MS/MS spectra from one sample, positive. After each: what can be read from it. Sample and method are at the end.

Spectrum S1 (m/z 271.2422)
55.0551/0.09 C4H7+,
67.0551/0.11 C5H7+,
69.0707/0.19 C5H9+,
79.0551/0.10 C6H7+ (loss of C14H24),
81.0706/0.41 C6H9+ (loss of C14H22),
83.0863/0.07 C6H11+ (loss of C14H20),
91.0549/0.18 C7H7+ (loss of C13H24),
93.0705/0.25 C7H9+ (loss of C13H22),
95.0862/0.33 C7H11+ (loss of C13H20),
105.0704/0.23 C8H9+ (loss of C12H22),
107.0861/0.23 C8H11+ (loss of C12H20),
109.1017/0.20 C8H13+ (loss of C12H18),
119.0859/0.24 C9H11+ (loss of C11H20),
121.1014/0.23 C9H13+ (loss of C11H18),
123.1171/0.12 C9H15+ (loss of C11H16),
131.0857/0.11 C10H11+ (loss of C10H20),
133.1014/0.18 C10H13+ (loss of C10H18),
135.1171/0.14 C10H15+ (loss of C10H16),
137.0600/0.09,
145.1013/0.22 C11H13+ (loss of C9H18),
147.1170/0.22 C11H15+ (loss of C9H16),
149.1326/0.11 C11H17+ (loss of C9H14),
151.0393/0.13,
159.1170/0.23 C12H15+ (loss of C8H16),
161.1327/0.15 C12H17+ (loss of C8H14),
163.1485/0.10 C12H19+ (loss of C8H12),
167.0345/0.08,
173.1328/0.14 C13H17+ (loss of C7H14),
175.1484/0.10 C13H19+ (loss of C7H12),
177.1639/0.06 C13H21+ (loss of C7H10),
187.1481/0.12 C14H19+ (loss of C6H12),
189.1634/0.07 C14H21+ (loss of C6H10),
201.1641/0.13 C15H21+ (loss of C5H10),
215.1800/0.18 C16H23+ (loss of C4H8),
229.1952/0.06 C17H25+ (loss of C3H6),
271.2422/1.00 C20H31+ precursor
Annotation: The ion is C20H31+. Energy setting: 27.5.

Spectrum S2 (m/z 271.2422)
55.0551/0.08 C4H7+,
67.0551/0.17 C5H7+,
69.0707/0.17 C5H9+,
79.0550/0.09 C6H7+ (loss of C14H24),
81.0706/0.35 C6H9+ (loss of C14H22),
91.0548/1.00 C7H7+ (loss of C13H24),
93.0704/0.18 C7H9+ (loss of C13H22),
95.0861/0.37 C7H11+ (loss of C13H20),
105.0703/0.26 C8H9+ (loss of C12H22),
107.0860/0.25 C8H11+ (loss of C12H20),
109.1016/0.26 C8H13+ (loss of C12H18),
119.0859/0.28 C9H11+ (loss of C11H20),
121.1014/0.21 C9H13+ (loss of C11H18),
123.1172/0.17 C9H15+ (loss of C11H16),
131.0857/0.10 C10H11+ (loss of C10H20),
133.1014/0.18 C10H13+ (loss of C10H18),
135.1170/0.12 C10H15+ (loss of C10H16),
145.1013/0.17 C11H13+ (loss of C9H18),
147.0440/0.08,
147.0805/0.07,
147.1170/0.17 C11H15+ (loss of C9H16),
149.1325/0.12 C11H17+ (loss of C9H14),
151.0390/0.11,
159.1170/0.17 C12H15+ (loss of C8H16),
161.1327/0.25 C12H17+ (loss of C8H14),
163.1482/0.11 C12H19+ (loss of C8H12),
167.0340/0.17,
173.1327/0.11 C13H17+ (loss of C7H14),
175.1484/0.15 C13H19+ (loss of C7H12),
187.1484/0.10 C14H19+ (loss of C6H12),
189.1637/0.08 C14H21+ (loss of C6H10),
201.1638/0.15 C15H21+ (loss of C5H10),
215.1797/0.17 C16H23+ (loss of C4H8),
225.0913/0.08,
253.0861/0.53,
271.2422/0.99 C20H31+ precursor
Annotation: The ion is C20H31+. Energy setting: 27.5.

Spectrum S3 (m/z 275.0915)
155.0856/0.06 C12H11+ (loss of C3H4O5),
158.0727/0.04,
175.0393/0.05 C10H7O3+ (loss of C5H8O2),
211.0755/0.32 C14H11O2+ (loss of CH2O2 + H2O),
214.0625/0.05,
229.0861/0.43 C14H13O3+ (loss of CH2O2),
239.0704/0.17 C15H11O3+ (loss of 2 H2O),
242.0570/0.06,
257.0810/1.00 C15H13O4+ (loss of H2O),
275.0915/0.47 C15H15O5+ precursor
Annotation: C15H15O5+; most likely C15H14O5 as [M+H]+. No structure assigned. Class: Benzopyrans. Energy setting: 27.5.
Possible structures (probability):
- 0.06 Altenuene, COc1cc(O)c2c(c1)C1=CC(O)C(O)CC1(C)OC2=O as [M+H-H2O]+
- 0.05 (R)Semivioxanthin, COc1cc(O)c2c(O)c3c(cc2c1)CC(C)OC3=O as [M+H]+
- 0.03 COc1cc(O)c2c(c1)C1=CC(=O)CCC1(C)OC2=O as [M+H]+ (in silico)
- 0.86 something else

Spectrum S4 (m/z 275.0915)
55.0552/0.15 C4H7+,
67.0551/0.24 C5H7+,
69.0707/0.15 C5H9+,
79.0550/0.25 C6H7+ (loss of C9H8O5),
81.0706/0.30 C6H9+ (loss of C9H6O5),
83.0861/0.07,
91.0549/0.39 C7H7+ (loss of C8H8O5),
93.0705/0.24 C7H9+ (loss of C8H6O5),
95.0861/0.26 C7H11+ (loss of C8H4O5),
105.0704/0.53 C8H9+ (loss of C7H6O5),
107.0496/0.06 C7H7O+ (loss of C8H8O4),
107.0860/0.20 C8H11+ (loss of C7H4O5),
109.1016/0.14,
117.0702/0.10 C9H9+ (loss of C6H6O5),
119.0859/0.32 C9H11+ (loss of C6H4O5),
121.1014/0.15,
131.0858/0.17 C10H11+ (loss of C5H4O5),
133.1013/0.33,
135.1170/0.08,
137.0961/0.08,
145.1012/0.16 C11H13+ (loss of C4H2O5),
147.1169/0.21,
149.0963/0.07,
155.0856/0.13 C12H11+ (loss of C3H4O5),
158.0730/0.06,
159.1170/0.11 C12H15+ (loss of C3O5),
161.1329/0.06,
173.1329/0.07,
175.0394/0.09 C10H7O3+ (loss of C5H8O2),
211.0756/0.44 C14H11O2+ (loss of CH2O2 + H2O),
214.0624/0.07,
229.0860/0.49 C14H13O3+ (loss of CH2O2),
239.0704/0.15 C15H11O3+ (loss of 2 H2O),
257.0810/1.00 C15H13O4+ (loss of H2O),
257.1900/0.11,
275.0914/0.45 C15H15O5+ precursor
Annotation: C15H15O5+; most likely C15H14O5 as [M+H]+. No structure assigned. Energy setting: 27.5.

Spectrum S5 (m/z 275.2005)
55.0552/0.16 C4H7+,
57.0708/0.12 C4H9+,
67.0551/0.25 C5H7+,
69.0707/0.22 C5H9+,
79.0550/0.19 C6H7+ (loss of C12H20O2),
81.0706/0.55 C6H9+ (loss of C12H18O2),
83.0863/0.25 C6H11+ (loss of C12H16O2),
91.0548/0.36 C7H7+ (loss of C11H20O2),
93.0705/0.78 C7H9+ (loss of C11H18O2),
95.0862/0.45 C7H11+ (loss of C11H16O2),
105.0703/0.56 C8H9+ (loss of C10H18O2),
107.0860/0.38 C8H11+ (loss of C10H16O2),
109.1017/0.34 C8H13+ (loss of C10H14O2),
117.0705/0.11 C9H9+ (loss of C9H18O2),
119.0859/0.42 C9H11+ (loss of C9H16O2),
121.1016/0.24 C9H13+ (loss of C9H14O2),
123.1169/0.19 C9H15+ (loss of C9H12O2),
131.0857/0.26 C10H11+ (loss of C8H16O2),
133.1012/0.33 C10H13+ (loss of C8H14O2),
135.1171/0.15 C10H15+ (loss of C8H12O2),
137.0598/0.17 C8H9O2+ (loss of C10H18),
137.1332/0.11 C10H17+ (loss of C8H10O2),
139.0755/0.10 C8H11O2+ (loss of C10H16),
145.1010/0.31 C11H13+ (loss of C7H14O2),
147.1170/0.22 C11H15+ (loss of C7H12O2),
149.0599/0.14 C9H9O2+ (loss of C9H18),
159.1171/0.29 C12H15+ (loss of C6H12O2),
161.1327/0.09 C12H17+ (loss of C6H10O2),
173.1326/0.35 C13H17+ (loss of C5H10O2),
187.1478/0.15 C14H19+ (loss of C4H8O2),
219.1383/0.19 C14H19O2+ (loss of C4H8),
229.1953/0.86 C17H25+ (loss of CH2O2),
245.0810/0.35,
257.0815/0.09,
257.1902/0.28 C18H25O+ (loss of H2O),
275.2007/1.00 C18H27O2+ precursor
Annotation: The ion is C18H27O2+. Energy setting: 27.5.

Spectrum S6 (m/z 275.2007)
55.0550/0.12 C4H7+,
57.0706/0.08 C4H9+,
67.0551/0.20 C5H7+,
69.0707/0.18 C5H9+,
79.0548/0.13 C6H7+ (loss of C12H20O2),
81.0706/0.33 C6H9+ (loss of C12H18O2),
83.0861/0.11 C6H11+ (loss of C12H16O2),
91.0551/0.13 C7H7+ (loss of C11H20O2),
93.0704/0.40 C7H9+ (loss of C11H18O2),
95.0861/1.00 C7H11+ (loss of C11H16O2),
105.0703/0.58 C8H9+ (loss of C10H18O2),
107.0862/0.21 C8H11+ (loss of C10H16O2),
109.1015/0.22 C8H13+ (loss of C10H14O2),
117.0699/0.06 C9H9+ (loss of C9H18O2),
119.0859/0.26 C9H11+ (loss of C9H16O2),
121.1015/0.17 C9H13+ (loss of C9H14O2),
123.1169/0.10 C9H15+ (loss of C9H12O2),
125.0596/0.09 C7H9O2+ (loss of C11H18),
131.0857/0.35 C10H11+ (loss of C8H16O2),
133.1010/0.17 C10H13+ (loss of C8H14O2),
135.1168/0.11 C10H15+ (loss of C8H12O2),
137.0595/0.10 C8H9O2+ (loss of C10H18),
137.1326/0.11 C10H17+ (loss of C8H10O2),
139.0756/0.07 C8H11O2+ (loss of C10H16),
145.1013/0.27 C11H13+ (loss of C7H14O2),
147.1171/0.26 C11H15+ (loss of C7H12O2),
149.0597/0.12 C9H9O2+ (loss of C9H18),
157.1015/0.16 C12H13+ (loss of C6H14O2),
159.1168/0.25 C12H15+ (loss of C6H12O2),
173.1328/0.59 C13H17+ (loss of C5H10O2),
187.1481/0.11 C14H19+ (loss of C4H8O2),
201.1274/0.38 C14H17O+ (loss of C4H10O),
219.1380/0.75 C14H19O2+ (loss of C4H8),
229.1953/0.69 C17H25+ (loss of CH2O2),
257.1900/0.26 C18H25O+ (loss of H2O),
275.2007/0.65 C18H27O2+ precursor
Annotation: The ion is C18H27O2+. Energy setting: 27.5.

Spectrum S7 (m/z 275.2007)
55.0187/0.03 C3H3O+,
55.0551/0.14 C4H7+,
67.0551/0.18 C5H7+,
69.0706/0.11 C5H9+,
79.0549/0.18 C6H7+ (loss of C12H20O2),
81.0706/0.18 C6H9+ (loss of C12H18O2),
83.0862/0.04 C6H11+ (loss of C12H16O2),
91.0548/0.41 C7H7+ (loss of C11H20O2),
93.0704/0.20 C7H9+ (loss of C11H18O2),
95.0497/0.04 C6H7O+ (loss of C12H20O),
95.0861/0.12 C7H11+ (loss of C11H16O2),
105.0704/0.57 C8H9+ (loss of C10H18O2),
107.0860/0.13 C8H11+ (loss of C10H16O2),
109.1015/0.04 C8H13+ (loss of C10H14O2),
117.0702/0.10 C9H9+ (loss of C9H18O2),
119.0859/0.35 C9H11+ (loss of C9H16O2),
121.1015/0.07 C9H13+ (loss of C9H14O2),
131.0857/0.16 C10H11+ (loss of C8H16O2),
133.1015/0.33 C10H13+ (loss of C8H14O2),
135.0805/0.04 C9H11O+ (loss of C9H16O),
135.1169/0.04 C10H15+ (loss of C8H12O2),
143.0855/0.03 C11H11+ (loss of C7H16O2),
145.1013/0.13 C11H13+ (loss of C7H14O2),
147.1169/0.22 C11H15+ (loss of C7H12O2),
149.0963/0.04 C10H13O+ (loss of C8H14O),
157.1017/0.04 C12H13+ (loss of C6H14O2),
159.1169/0.08 C12H15+ (loss of C6H12O2),
161.1329/0.06 C12H17+ (loss of C6H10O2),
173.1327/0.04 C13H17+ (loss of C5H10O2),
227.0704/0.05,
229.1949/0.03 C17H25+ (loss of CH2O2),
237.0605/0.03,
245.0811/0.40,
247.2056/0.03 C17H27O+ (loss of CO),
257.1895/0.09 C18H25O+ (loss of H2O),
275.2007/1.00 C18H27O2+ precursor
Annotation: The ion is C18H27O2+. Class: Fatty Acyls. Energy setting: 27.5.

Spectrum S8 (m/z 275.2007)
55.0551/0.14 C4H7+,
57.0708/0.04 C4H9+,
67.0551/0.15 C5H7+,
69.0707/0.09 C5H9+,
70.0659/0.05,
79.0550/0.19 C6H7+ (loss of C12H20O2),
81.0706/0.19 C6H9+ (loss of C12H18O2),
83.0862/0.07 C6H11+ (loss of C12H16O2),
88.0763/0.07,
91.0548/0.37 C7H7+ (loss of C11H20O2),
93.0705/0.16 C7H9+ (loss of C11H18O2),
95.0497/0.03 C6H7O+ (loss of C12H20O),
95.0861/0.10 C7H11+ (loss of C11H16O2),
102.0919/0.03,
105.0704/0.57 C8H9+ (loss of C10H18O2),
107.0859/0.12 C8H11+ (loss of C10H16O2),
109.1017/0.05 C8H13+ (loss of C10H14O2),
117.0702/0.09 C9H9+ (loss of C9H18O2),
119.0858/0.29 C9H11+ (loss of C9H16O2),
121.0649/0.03 C8H9O+ (loss of C10H18O),
121.1013/0.05 C9H13+ (loss of C9H14O2),
131.0858/0.14 C10H11+ (loss of C8H16O2),
133.1013/0.33 C10H13+ (loss of C8H14O2),
135.1169/0.04 C10H15+ (loss of C8H12O2),
145.1012/0.15 C11H13+ (loss of C7H14O2),
147.1170/0.24 C11H15+ (loss of C7H12O2),
149.0967/0.06 C10H13O+ (loss of C8H14O),
157.1013/0.04 C12H13+ (loss of C6H14O2),
159.1172/0.08 C12H15+ (loss of C6H12O2),
161.1328/0.05 C12H17+ (loss of C6H10O2),
163.1117/0.03 C11H15O+ (loss of C7H12O),
173.1333/0.03 C13H17+ (loss of C5H10O2),
183.1165/0.03,
239.1789/0.03 C18H23+ (loss of 2 H2O),
257.1901/0.08 C18H25O+ (loss of H2O),
275.2008/1.00 C18H27O2+ precursor
Annotation: The ion is C18H27O2+. Class: Fatty Acyls. Energy setting: 27.5.

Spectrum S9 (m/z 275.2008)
55.0552/0.14 C4H7+,
67.0551/0.20 C5H7+,
69.0707/0.12 C5H9+,
70.0752/0.05,
79.0550/0.20 C6H7+ (loss of C12H20O2),
81.0706/0.26 C6H9+ (loss of C12H18O2),
83.0863/0.07 C6H11+ (loss of C12H16O2),
91.0549/0.39 C7H7+ (loss of C11H20O2),
93.0705/0.22 C7H9+ (loss of C11H18O2),
95.0497/0.04 C6H7O+ (loss of C12H20O),
95.0861/0.15 C7H11+ (loss of C11H16O2),
97.0652/0.05 C6H9O+ (loss of C12H18O),
105.0704/0.59 C8H9+ (loss of C10H18O2),
107.0494/0.04 C7H7O+ (loss of C11H20O),
107.0860/0.15 C8H11+ (loss of C10H16O2),
109.0652/0.06 C7H9O+ (loss of C11H18O),
109.1017/0.09 C8H13+ (loss of C10H14O2),
117.0703/0.11 C9H9+ (loss of C9H18O2),
119.0860/0.34 C9H11+ (loss of C9H16O2),
121.1015/0.10 C9H13+ (loss of C9H14O2),
131.0858/0.15 C10H11+ (loss of C8H16O2),
133.1014/0.40 C10H13+ (loss of C8H14O2),
135.0806/0.04 C9H11O+ (loss of C9H16O),
135.1169/0.05 C10H15+ (loss of C8H12O2),
145.1015/0.13 C11H13+ (loss of C7H14O2),
147.1168/0.18 C11H15+ (loss of C7H12O2),
149.0964/0.06 C10H13O+ (loss of C8H14O),
151.1119/0.04 C10H15O+ (loss of C8H12O),
159.1174/0.09 C12H15+ (loss of C6H12O2),
161.1324/0.06 C12H17+ (loss of C6H10O2),
163.1124/0.06 C11H15O+ (loss of C7H12O),
173.1325/0.05 C13H17+ (loss of C5H10O2),
229.1951/0.06 C17H25+ (loss of CH2O2),
239.1795/0.06 C18H23+ (loss of 2 H2O),
257.1906/0.14 C18H25O+ (loss of H2O),
275.2009/1.00 C18H27O2+ precursor
Annotation: The ion is C18H27O2+. Class: Fatty Acyls. Energy setting: 27.5.

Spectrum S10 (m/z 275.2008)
55.0187/0.06 C3H3O+,
55.0551/0.24 C4H7+,
67.0551/0.27 C5H7+,
69.0707/0.13 C5H9+,
79.0550/0.34 C6H7+ (loss of C12H20O2),
81.0706/0.25 C6H9+ (loss of C12H18O2),
83.0861/0.06 C6H11+ (loss of C12H16O2),
91.0549/0.39 C7H7+ (loss of C11H20O2),
93.0706/0.28 C7H9+ (loss of C11H18O2),
95.0862/0.14 C7H11+ (loss of C11H16O2),
97.0653/0.07 C6H9O+ (loss of C12H18O),
105.0704/0.60 C8H9+ (loss of C10H18O2),
107.0496/0.22 C7H7O+ (loss of C11H20O),
107.0860/0.26 C8H11+ (loss of C10H16O2),
109.1015/0.14 C8H13+ (loss of C10H14O2),
111.0811/0.05 C7H11O+ (loss of C11H16O),
117.0702/0.15 C9H9+ (loss of C9H18O2),
119.0859/0.35 C9H11+ (loss of C9H16O2),
121.1016/0.10 C9H13+ (loss of C9H14O2),
125.0965/0.05 C8H13O+ (loss of C10H14O),
131.0857/0.16 C10H11+ (loss of C8H16O2),
133.1014/0.36 C10H13+ (loss of C8H14O2),
135.0805/0.05 C9H11O+ (loss of C9H16O),
135.1171/0.05 C10H15+ (loss of C8H12O2),
145.1014/0.18 C11H13+ (loss of C7H14O2),
147.1170/0.21 C11H15+ (loss of C7H12O2),
149.0963/0.32 C10H13O+ (loss of C8H14O),
159.1169/0.13 C12H15+ (loss of C6H12O2),
161.1330/0.07 C12H17+ (loss of C6H10O2),
173.1324/0.06 C13H17+ (loss of C5H10O2),
229.0855/0.08,
229.1954/0.07 C17H25+ (loss of CH2O2),
245.0810/0.27,
257.0812/0.16,
257.1906/0.16 C18H25O+ (loss of H2O),
275.2008/1.00 C18H27O2+ precursor
Annotation: The ion is C18H27O2+. Class: Fatty Acyls. Energy setting: 27.5.

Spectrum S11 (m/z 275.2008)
55.0186/0.03 C3H3O+,
55.0551/0.16 C4H7+,
56.9656/0.03,
67.0551/0.18 C5H7+,
69.0707/0.09 C5H9+,
79.0549/0.16 C6H7+ (loss of C12H20O2),
81.0706/0.19 C6H9+ (loss of C12H18O2),
83.0860/0.04 C6H11+ (loss of C12H16O2),
88.0762/0.04,
91.0549/0.42 C7H7+ (loss of C11H20O2),
93.0705/0.15 C7H9+ (loss of C11H18O2),
95.0862/0.13 C7H11+ (loss of C11H16O2),
105.0704/0.65 C8H9+ (loss of C10H18O2),
107.0495/0.03 C7H7O+ (loss of C11H20O),
107.0859/0.13 C8H11+ (loss of C10H16O2),
109.1014/0.05 C8H13+ (loss of C10H14O2),
117.0702/0.11 C9H9+ (loss of C9H18O2),
119.0859/0.33 C9H11+ (loss of C9H16O2),
121.0648/0.03 C8H9O+ (loss of C10H18O),
121.1015/0.05 C9H13+ (loss of C9H14O2),
129.0702/0.03 C10H9+ (loss of C8H18O2),
131.0858/0.13 C10H11+ (loss of C8H16O2),
133.1014/0.44 C10H13+ (loss of C8H14O2),
145.1013/0.16 C11H13+ (loss of C7H14O2),
147.1169/0.26 C11H15+ (loss of C7H12O2),
149.0963/0.05 C10H13O+ (loss of C8H14O),
157.1006/0.04 C12H13+ (loss of C6H14O2),
159.1171/0.10 C12H15+ (loss of C6H12O2),
161.1322/0.06 C12H17+ (loss of C6H10O2),
171.1169/0.03 C13H15+ (loss of C5H12O2),
173.1330/0.05 C13H17+ (loss of C5H10O2),
214.0567/0.03,
239.1796/0.03 C18H23+ (loss of 2 H2O),
243.0602/0.03,
257.1903/0.09 C18H25O+ (loss of H2O),
275.2008/1.00 C18H27O2+ precursor
Annotation: The ion is C18H27O2+. Energy setting: 27.5.

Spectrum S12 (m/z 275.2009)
55.0552/0.11 C4H7+,
57.0343/0.04 C3H5O+,
67.0551/0.18 C5H7+,
69.0707/0.09 C5H9+,
71.0501/0.05 C4H7O+,
79.0549/0.17 C6H7+ (loss of C12H20O2),
81.0707/0.23 C6H9+ (loss of C12H18O2),
83.0861/0.05 C6H11+ (loss of C12H16O2),
91.0549/0.34 C7H7+ (loss of C11H20O2),
93.0705/0.18 C7H9+ (loss of C11H18O2),
95.0862/0.13 C7H11+ (loss of C11H16O2),
105.0704/0.46 C8H9+ (loss of C10H18O2),
107.0496/0.07 C7H7O+ (loss of C11H20O),
107.0861/0.12 C8H11+ (loss of C10H16O2),
109.0655/0.07 C7H9O+ (loss of C11H18O),
109.1018/0.08 C8H13+ (loss of C10H14O2),
117.0704/0.10 C9H9+ (loss of C9H18O2),
119.0859/0.33 C9H11+ (loss of C9H16O2),
121.1014/0.07 C9H13+ (loss of C9H14O2),
131.0858/0.14 C10H11+ (loss of C8H16O2),
133.1014/0.31 C10H13+ (loss of C8H14O2),
135.0806/0.07 C9H11O+ (loss of C9H16O),
135.1175/0.05 C10H15+ (loss of C8H12O2),
143.0853/0.05 C11H11+ (loss of C7H16O2),
145.1014/0.13 C11H13+ (loss of C7H14O2),
147.1170/0.20 C11H15+ (loss of C7H12O2),
149.0966/0.06 C10H13O+ (loss of C8H14O),
157.1010/0.06 C12H13+ (loss of C6H14O2),
159.1171/0.09 C12H15+ (loss of C6H12O2),
161.1327/0.05 C12H17+ (loss of C6H10O2),
163.1122/0.04 C11H15O+ (loss of C7H12O),
171.1167/0.04 C13H15+ (loss of C5H12O2),
173.1326/0.09 C13H17+ (loss of C5H10O2),
239.1794/0.06 C18H23+ (loss of 2 H2O),
257.1902/0.12 C18H25O+ (loss of H2O),
275.2009/1.00 C18H27O2+ precursor
Annotation: The ion is C18H27O2+. Class: Fatty Acyls. Energy setting: 27.5.

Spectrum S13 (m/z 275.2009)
55.0551/0.09 C4H7+,
67.0551/0.16 C5H7+,
69.0708/0.21 C5H9+,
79.0550/0.15 C6H7+ (loss of C12H20O2),
81.0706/0.46 C6H9+ (loss of C12H18O2),
83.0864/0.10 C6H11+ (loss of C12H16O2),
91.0549/0.17 C7H7+ (loss of C11H20O2),
93.0705/0.36 C7H9+ (loss of C11H18O2),
95.0861/0.62 C7H11+ (loss of C11H16O2),
105.0704/0.38 C8H9+ (loss of C10H18O2),
107.0860/0.29 C8H11+ (loss of C10H16O2),
109.1016/0.25 C8H13+ (loss of C10H14O2),
119.0860/0.34 C9H11+ (loss of C9H16O2),
121.1016/0.24 C9H13+ (loss of C9H14O2),
123.1170/0.12 C9H15+ (loss of C9H12O2),
125.0602/0.08 C7H9O2+ (loss of C11H18),
131.0858/0.32 C10H11+ (loss of C8H16O2),
133.1015/0.25 C10H13+ (loss of C8H14O2),
135.1171/0.16 C10H15+ (loss of C8H12O2),
137.0598/0.10 C8H9O2+ (loss of C10H18),
137.1320/0.11 C10H17+ (loss of C8H10O2),
145.1013/0.27 C11H13+ (loss of C7H14O2),
147.1167/0.20 C11H15+ (loss of C7H12O2),
149.1326/0.09 C11H17+ (loss of C7H10O2),
151.1481/0.07 C11H19+ (loss of C7H8O2),
159.1171/0.25 C12H15+ (loss of C6H12O2),
161.1329/0.09 C12H17+ (loss of C6H10O2),
173.1328/0.46 C13H17+ (loss of C5H10O2),
187.1486/0.15 C14H19+ (loss of C4H8O2),
201.1275/0.09 C14H17O+ (loss of C4H10O),
205.1220/0.08 C13H17O2+ (loss of C5H10),
219.1380/0.26 C14H19O2+ (loss of C4H8),
229.1953/1.00 C17H25+ (loss of CH2O2),
245.0806/0.11,
257.1900/0.39 C18H25O+ (loss of H2O),
275.2009/0.90 C18H27O2+ precursor
Annotation: The ion is C18H27O2+. Energy setting: 27.5.

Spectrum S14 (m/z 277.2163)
55.0552/0.18 C4H7+,
57.0343/0.08 C3H5O+,
67.0551/0.41 C5H7+,
69.0707/0.20 C5H9+,
79.0550/0.67 C6H7+ (loss of C12H22O2),
81.0706/0.46 C6H9+ (loss of C12H20O2),
83.0862/0.10 C6H11+ (loss of C12H18O2),
91.0549/0.32 C7H7+ (loss of C11H22O2),
93.0705/0.90 C7H9+ (loss of C11H20O2),
95.0497/0.06 C6H7O+ (loss of C12H22O),
95.0862/0.34 C7H11+ (loss of C11H18O2),
97.0648/0.04 C6H9O+ (loss of C12H20O),
97.1018/0.04 C7H13+ (loss of C11H16O2),
105.0704/0.16 C8H9+ (loss of C10H20O2),
107.0860/0.48 C8H11+ (loss of C10H18O2),
109.1016/0.14 C8H13+ (loss of C10H16O2),
117.0701/0.05 C9H9+ (loss of C9H20O2),
119.0861/0.14 C9H11+ (loss of C9H18O2),
121.1015/0.54 C9H13+ (loss of C9H16O2),
123.1170/0.05 C9H15+ (loss of C9H14O2),
131.0856/0.09 C10H11+ (loss of C8H18O2),
133.1015/0.15 C10H13+ (loss of C8H16O2),
135.1170/0.48 C10H15+ (loss of C8H14O2),
145.1013/0.04 C11H13+ (loss of C7H16O2),
147.1171/0.10 C11H15+ (loss of C7H14O2),
149.1326/0.23 C11H17+ (loss of C7H12O2),
159.1172/0.05 C12H15+ (loss of C6H14O2),
161.1327/0.05 C12H17+ (loss of C6H12O2),
163.1482/0.06 C12H19+ (loss of C6H10O2),
173.1323/0.04 C13H17+ (loss of C5H12O2),
187.1484/0.08 C14H19+ (loss of C4H10O2),
195.1379/0.05 C12H19O2+ (loss of C6H10),
205.1594/0.05 C14H21O+ (loss of C4H8O),
235.1695/0.06 C15H23O2+ (loss of C3H6),
259.2064/0.08 C18H27O+ (loss of H2O),
277.2165/1.00 C18H29O2+ precursor
Annotation: The ion is C18H29O2+. Energy setting: 27.5.

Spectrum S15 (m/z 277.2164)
53.0395/0.07 C4H5+,
55.0551/0.20 C4H7+,
56.9658/0.06,
67.0551/0.44 C5H7+,
69.0707/0.21 C5H9+,
79.0550/0.56 C6H7+ (loss of C12H22O2),
81.0706/0.51 C6H9+ (loss of C12H20O2),
83.0862/0.12 C6H11+ (loss of C12H18O2),
91.0549/0.26 C7H7+ (loss of C11H22O2),
93.0705/0.81 C7H9+ (loss of C11H20O2),
95.0498/0.07 C6H7O+ (loss of C12H22O),
95.0861/0.40 C7H11+ (loss of C11H18O2),
97.0653/0.06 C6H9O+ (loss of C12H20O),
105.0704/0.22 C8H9+ (loss of C10H20O2),
107.0860/0.46 C8H11+ (loss of C10H18O2),
109.0652/0.05 C7H9O+ (loss of C11H20O),
109.1016/0.17 C8H13+ (loss of C10H16O2),
117.0702/0.05 C9H9+ (loss of C9H20O2),
119.0860/0.16 C9H11+ (loss of C9H18O2),
121.1015/0.45 C9H13+ (loss of C9H16O2),
123.1171/0.05 C9H15+ (loss of C9H14O2),
131.0859/0.07 C10H11+ (loss of C8H18O2),
133.1013/0.19 C10H13+ (loss of C8H16O2),
135.1170/0.45 C10H15+ (loss of C8H14O2),
137.0964/0.05 C9H13O+ (loss of C9H16O),
145.1012/0.07 C11H13+ (loss of C7H16O2),
147.1172/0.10 C11H15+ (loss of C7H14O2),
149.1327/0.23 C11H17+ (loss of C7H12O2),
159.1169/0.05 C12H15+ (loss of C6H14O2),
161.1325/0.07 C12H17+ (loss of C6H12O2),
163.1491/0.07 C12H19+ (loss of C6H10O2),
173.1329/0.05 C13H17+ (loss of C5H12O2),
235.1701/0.07 C15H23O2+ (loss of C3H6),
241.1950/0.05 C18H25+ (loss of 2 H2O),
259.2056/0.09 C18H27O+ (loss of H2O),
277.2164/1.00 C18H29O2+ precursor
Annotation: The ion is C18H29O2+. Energy setting: 27.5.

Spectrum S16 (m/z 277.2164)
53.0395/0.06 C4H5+,
55.0551/0.21 C4H7+,
57.0344/0.30 C3H5O+,
67.0551/0.48 C5H7+,
69.0708/0.19 C5H9+,
79.0550/0.71 C6H7+ (loss of C12H22O2),
81.0706/0.58 C6H9+ (loss of C12H20O2),
83.0862/0.11 C6H11+ (loss of C12H18O2),
85.0655/0.07 C5H9O+ (loss of C13H20O),
91.0549/0.39 C7H7+ (loss of C11H22O2),
93.0705/1.00 C7H9+ (loss of C11H20O2),
95.0500/0.07 C6H7O+ (loss of C12H22O),
95.0862/0.56 C7H11+ (loss of C11H18O2),
99.0813/0.07 C6H11O+ (loss of C12H18O),
105.0704/0.29 C8H9+ (loss of C10H20O2),
107.0860/0.56 C8H11+ (loss of C10H18O2),
109.0651/0.06 C7H9O+ (loss of C11H20O),
109.1016/0.19 C8H13+ (loss of C10H16O2),
117.0704/0.10 C9H9+ (loss of C9H20O2),
119.0859/0.26 C9H11+ (loss of C9H18O2),
121.1016/0.58 C9H13+ (loss of C9H16O2),
123.0807/0.09 C8H11O+ (loss of C10H18O),
131.0858/0.15 C10H11+ (loss of C8H18O2),
133.1016/0.19 C10H13+ (loss of C8H16O2),
135.1171/0.46 C10H15+ (loss of C8H14O2),
145.1015/0.15 C11H13+ (loss of C7H16O2),
147.1170/0.14 C11H15+ (loss of C7H14O2),
149.1327/0.19 C11H17+ (loss of C7H12O2),
151.1119/0.08 C10H15O+ (loss of C8H14O),
159.1172/0.10 C12H15+ (loss of C6H14O2),
161.1327/0.07 C12H17+ (loss of C6H12O2),
187.1481/0.26 C14H19+ (loss of C4H10O2),
205.1587/0.14 C14H21O+ (loss of C4H8O),
241.1953/0.09 C18H25+ (loss of 2 H2O),
259.2058/0.17 C18H27O+ (loss of H2O),
277.2165/0.98 C18H29O2+ precursor
Annotation: The ion is C18H29O2+. Energy setting: 27.5.

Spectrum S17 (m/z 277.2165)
53.0396/0.07 C4H5+,
55.0551/0.17 C4H7+,
67.0551/0.36 C5H7+,
69.0708/0.16 C5H9+,
70.0070/0.08,
79.0550/0.80 C6H7+ (loss of C12H22O2),
81.0706/0.36 C6H9+ (loss of C12H20O2),
83.0861/0.07 C6H11+ (loss of C12H18O2),
91.0548/0.28 C7H7+ (loss of C11H22O2),
93.0705/1.00 C7H9+ (loss of C11H20O2),
95.0497/0.05 C6H7O+ (loss of C12H22O),
95.0861/0.21 C7H11+ (loss of C11H18O2),
105.0703/0.16 C8H9+ (loss of C10H20O2),
107.0860/0.53 C8H11+ (loss of C10H18O2),
109.1017/0.15 C8H13+ (loss of C10H16O2),
119.0860/0.10 C9H11+ (loss of C9H18O2),
121.1015/0.43 C9H13+ (loss of C9H16O2),
133.1013/0.10 C10H13+ (loss of C8H16O2),
135.1170/0.63 C10H15+ (loss of C8H14O2),
147.1168/0.07 C11H15+ (loss of C7H14O2),
149.1328/0.24 C11H17+ (loss of C7H12O2),
163.1483/0.07 C12H19+ (loss of C6H10O2),
235.1693/0.05 C15H23O2+ (loss of C3H6),
259.2067/0.04 C18H27O+ (loss of H2O),
277.2165/0.57 C18H29O2+ precursor
Annotation: The ion is C18H29O2+. Energy setting: 27.5.

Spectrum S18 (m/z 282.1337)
69.0342/0.04 C4H5O+,
70.0297/0.05 C3H4NO+,
74.0244/0.19 C2H4NO2+,
79.0549/0.20 C6H7+,
81.0706/0.12 C6H9+,
88.0400/0.34 C3H6NO2+ (loss of C11H14O3),
91.0549/0.25 C7H7+ (loss of C7H13NO5),
93.0705/0.71 C7H9+ (loss of C7H11NO5),
105.0704/0.16 C8H9+ (loss of C6H11NO5),
107.0860/0.96 C8H11+ (loss of C6H9NO5),
109.0654/0.07 C7H9O+ (loss of C7H11NO4),
110.0606/0.09 C6H8NO+ (loss of C8H12O4),
116.0347/0.13 C4H6NO3+ (loss of C10H14O2),
120.0810/0.05 C8H10N+ (loss of C6H10O5),
121.0654/0.08 C8H9O+ (loss of C6H11NO4),
121.1015/1.00 C9H13+ (loss of C5H7NO5),
123.1172/0.10 C9H15+ (loss of C5H5NO5),
131.0853/0.06 C10H11+ (loss of C4H9NO5),
134.0450/0.49 C4H8NO4+ (loss of C10H12O),
149.0962/0.45 C10H13O+ (loss of C4H7NO4),
218.1179/0.06 C13H16NO2+ (loss of CH2O2 + H2O),
236.1280/0.09 C13H18NO3+ (loss of CH2O2),
264.1237/0.07 C14H18NO4+ (loss of H2O),
282.1346/0.07 C14H20NO5+ precursor
Annotation: The ion is C14H20NO5+. Energy setting: 27.5.

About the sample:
Organism listed for the study: Amorpha fruticosa
MS platform: Q Exactive
Title: Reference metabolome of Amorpha fruticosa, several tissues, redundant spectra removed
